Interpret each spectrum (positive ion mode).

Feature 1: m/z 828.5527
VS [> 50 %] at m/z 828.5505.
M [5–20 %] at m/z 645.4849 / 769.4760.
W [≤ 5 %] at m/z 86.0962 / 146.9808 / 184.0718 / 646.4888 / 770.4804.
Ion formula C46H80NNaO8P+; adduct and structure open. Class: Glycerophospholipids. (p = 0.98).
Assigned peaks: 828.5505 = C46H80NNaO8P+ (precursor); 769.4760 = C43H71NaO8P+; 146.9808 = C2H5NaO4P+; 86.0962 = C5H12N+

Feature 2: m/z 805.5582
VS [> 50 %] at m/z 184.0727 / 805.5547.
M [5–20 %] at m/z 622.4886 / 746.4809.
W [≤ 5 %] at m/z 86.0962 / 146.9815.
Unassigned.

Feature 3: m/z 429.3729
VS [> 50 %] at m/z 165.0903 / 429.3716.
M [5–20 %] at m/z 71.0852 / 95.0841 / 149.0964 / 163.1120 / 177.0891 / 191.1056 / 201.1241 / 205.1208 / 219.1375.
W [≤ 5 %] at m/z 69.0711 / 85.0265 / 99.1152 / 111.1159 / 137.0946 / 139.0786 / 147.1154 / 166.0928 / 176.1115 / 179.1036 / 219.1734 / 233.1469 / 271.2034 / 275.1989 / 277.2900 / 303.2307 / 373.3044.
Ion formula C29H49O2+; adduct and structure open. Class: Prenol lipids. (p = 0.99).
Assigned peaks: 429.3716 = C29H49O2+ (precursor); 219.1375 = C14H19O2+; 205.1208 = C13H17O2+; 191.1056 = C12H15O2+; 165.0903 = C10H13O2+; 163.1120 = C11H15O+; 149.0964 = C10H13O+; 111.1159 = C8H15+; 71.0852 = C5H11+
Possible structures (probability): Cc1c(C)c2c(c(C)c1O)C=CC(C)(CCCC(C)CCCC(C)CCCC(C)C)O2 as [M+H]+ (0.12); Tocopherylquinone, CC1=C(C)C(=O)C(CCC(C)(O)CCCC(C)CCCC(C)CCCC(C)C)=C(C)C1=O as [M+H-H2O]+ (0.09); Cc1c(C)c2c(c(C)c1O)CCC(C)(CCCC(C)CCCC(C)CCCC(C)(C)O)O2 as [M+H-H2O]+ (0.04); 13-hydroxy-alpha-tocopherol, Cc1c(C)c2c(c(C)c1O)CCC(C)(CCCC(C)CCCC(C)CCCC(C)CO)O2 as [M+H-H2O]+ (0.03); other (0.72)

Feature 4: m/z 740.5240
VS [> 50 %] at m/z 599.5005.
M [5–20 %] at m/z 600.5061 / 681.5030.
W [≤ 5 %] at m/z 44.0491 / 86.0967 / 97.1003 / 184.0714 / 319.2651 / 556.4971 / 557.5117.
PE 36:4, C41H74NO8P, [M+H]+; phosphatidylethanolamine by its class-specific fragments.
Assigned peaks: 599.5005 = C39H67O4+

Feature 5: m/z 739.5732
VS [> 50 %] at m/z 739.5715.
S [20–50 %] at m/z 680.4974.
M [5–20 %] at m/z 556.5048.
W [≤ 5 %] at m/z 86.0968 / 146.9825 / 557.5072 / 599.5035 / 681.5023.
Ion C40H81N2NaO6P+, likely [M+Na]+ of C40H81N2O6P; structure open. Class: Sphingolipids. (p = 0.96).
Assigned peaks: 739.5715 = C40H81N2NaO6P+ (precursor); 680.4974 = C37H72NNaO6P+; 556.5048 = C35H67NNaO2+; 86.0968 = C5H12N+

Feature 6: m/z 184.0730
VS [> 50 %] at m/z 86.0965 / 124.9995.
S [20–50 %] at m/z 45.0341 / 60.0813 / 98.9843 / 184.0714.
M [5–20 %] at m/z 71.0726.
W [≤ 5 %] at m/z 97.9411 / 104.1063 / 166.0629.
Ion formula C5H15NO4P+; adduct and structure open. (p = 1.00).
Assigned peaks: 184.0714 = C5H15NO4P+ (precursor); 124.9995 = C2H6O4P+; 98.9843 = H4O4P+; 86.0965 = C5H12N+; 60.0813 = C3H10N+; 45.0341 = C2H5O+

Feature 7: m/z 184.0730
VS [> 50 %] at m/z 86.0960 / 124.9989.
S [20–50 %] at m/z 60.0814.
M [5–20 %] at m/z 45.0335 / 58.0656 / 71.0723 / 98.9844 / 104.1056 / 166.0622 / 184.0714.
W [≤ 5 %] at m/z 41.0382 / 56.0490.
Ion formula C5H15NO4P+; adduct and structure open. (p = 1.00).
Assigned peaks: 184.0714 = C5H15NO4P+ (precursor); 166.0622 = C5H13NO3P+; 124.9989 = C2H6O4P+; 98.9844 = H4O4P+; 86.0960 = C5H12N+; 60.0814 = C3H10N+; 58.0656 = C3H8N+; 45.0335 = C2H5O+

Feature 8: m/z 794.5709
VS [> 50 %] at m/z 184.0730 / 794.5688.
Ion C45H81NO8P+, likely [M+H]+ of C45H80NO8P; structure open. Class: Glycerophospholipids. (p = 1.00).
Assigned peaks: 794.5688 = C45H81NO8P+ (precursor); 184.0730 = C5H15NO4P+

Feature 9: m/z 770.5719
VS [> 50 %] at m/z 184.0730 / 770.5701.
Ion formula C43H81NO8P+; adduct and structure open. Class: Glycerophospholipids. (p = 0.99).
Assigned peaks: 770.5701 = C43H81NO8P+ (precursor); 184.0730 = C5H15NO4P+

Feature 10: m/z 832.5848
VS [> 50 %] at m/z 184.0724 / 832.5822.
Ion C48H83NO8P+, likely [M+H]+ of C48H82NO8P; structure open. Class: Glycerophospholipids. (p = 1.00).
Assigned peaks: 832.5822 = C48H83NO8P+ (precursor); 184.0724 = C5H15NO4P+

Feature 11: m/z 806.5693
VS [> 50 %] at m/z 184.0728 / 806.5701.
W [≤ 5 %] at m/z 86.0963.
[M+H]+ of PC 38:6, C46H80NO8P. (p = 0.95).
Assigned peaks: 806.5701 = C46H81NO8P+ (precursor); 184.0728 = C5H15NO4P+

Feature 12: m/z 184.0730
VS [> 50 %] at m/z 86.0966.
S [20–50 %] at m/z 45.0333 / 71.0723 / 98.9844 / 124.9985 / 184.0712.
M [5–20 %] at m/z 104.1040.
Ion formula C5H15NO4P+; adduct and structure open. (p = 1.00).
Assigned peaks: 184.0712 = C5H15NO4P+ (precursor); 98.9844 = H4O4P+; 86.0966 = C5H12N+; 45.0333 = C2H5O+

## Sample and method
Sample origin: Homo sapiens
MS platform: 6545 Q-TOF LC/MS
Study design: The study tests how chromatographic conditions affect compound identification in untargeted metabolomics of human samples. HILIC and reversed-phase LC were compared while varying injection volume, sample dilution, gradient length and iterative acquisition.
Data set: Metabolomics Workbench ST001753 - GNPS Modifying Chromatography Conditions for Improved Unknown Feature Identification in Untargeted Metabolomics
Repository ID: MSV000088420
